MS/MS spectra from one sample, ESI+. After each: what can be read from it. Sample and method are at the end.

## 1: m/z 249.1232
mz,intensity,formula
249.1234,38,precursor
221.1290,8,C12H17N2O2+ (CO lost)
210.9202,9,
203.1183,15,C12H15N2O+ (CH2O2 lost)
192.9115,27,
166.0867,29,C9H12NO2+ (C4H5NO lost)
154.1443,8,
120.0809,100,C8H10N+
110.0716,12,
91.0543,22,C7H7+
84.9600,41,
84.0446,60,C4H6NO+
61.9135,6,
58.0657,26,C3H8N+
56.0500,11,C3H6N+
Call: Composition C13H17N2O3+; not identified further. Class: Carboxylic acids and derivatives. (p = 1.00). RT = 59 s.
Candidates, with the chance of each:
- H-Thr-Phe-OH, CC(O)C(N)C(=O)NC(Cc1ccccc1)C(=O)O as [M+H-H2O]+: 30%
- CC=C(N)C(=O)NC(Cc1ccccc1)C(=O)O as [M+H]+ (in silico): 5%
- NC1(C(=O)NC(Cc2ccccc2)C(=O)O)CC1 as [M+H]+: 3%
- other: 62%

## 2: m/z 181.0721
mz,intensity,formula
181.0722,100,precursor
176.9812,3,
165.0549,3,
163.0871,6,
163.0638,1,
153.1027,1,
147.0445,1,
145.0764,2,
142.0612,7,C5H8N3O2+ (C2HN lost)
139.0866,1,
138.0663,2,C6H8N3O+ (HNCO lost)
137.0823,2,C6H9N4+ (CO2 lost)
136.0759,4,
135.0915,7,
135.0667,1,
133.0763,4,
126.0555,1,
124.0507,16,C5H6N3O+ (C2H3NO lost)
123.0440,1,
122.0594,1,
121.0763,4,
96.0558,1,
70.0655,7,C4H8N+
Call: Composition C7H9N4O2+; not identified further. Class: Imidazopyrimidines. May be an in-source fragment. (p = 1.00). RT = 67 s

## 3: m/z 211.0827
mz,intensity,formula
211.0814,33,precursor
205.9295,2,
200.9191,2,
193.1335,2,
181.0722,15,C7H9N4O2+ (CH2O lost)
180.0645,100,C7H8N4O2+•
179.0569,11,C7H7N4O2+ (CH4O lost)
165.1020,2,
165.0550,2,
155.0696,3,
151.0611,3,
138.0664,7,C6H8N3O+ (C2H3NO2 lost)
137.0596,8,
124.0507,7,C5H6N3O+ (C3H5NO2 lost)
111.0191,13,C4H3N2O2+
106.0334,2,
84.9599,10,
84.0447,1,
83.0298,2,
83.0243,4,
80.0844,2,
77.8865,2,
70.0656,10,C4H8N+
Call: Likely formula C8H10N4O3 ([M+H]+, ion C8H11N4O3+). Class: Imidazopyrimidines. (p = 0.87). RT = 68 s.
Candidates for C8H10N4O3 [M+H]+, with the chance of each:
- COn1c(=O)c2c(ncn2C)n(C)c1=O (in silico): 15%
- 1-methoxy-3,8-dimethyl-7H-purine-2,6-dione, COn1c(=O)c2[nH]c(C)nc2n(C)c1=O: 7%
- 6-methoxy-1,4-dimethylpyrazolo[4,5-d]pyrimidine-5,7-dione, COn1c(=O)c2c(cnn2C)n(C)c1=O: 5%
- other: 73%

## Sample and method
Source: Homo sapiens
Acquired on: Q Exactive
Study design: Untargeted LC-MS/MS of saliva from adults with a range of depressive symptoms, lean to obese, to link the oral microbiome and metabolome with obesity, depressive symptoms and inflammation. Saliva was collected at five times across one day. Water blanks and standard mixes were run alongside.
This injection: material: saliva; extract: 80% methanol; time: 19:00 h
Title: SEED - Saliva Dataset
Keywords: saliva, human, SEED
MassIVE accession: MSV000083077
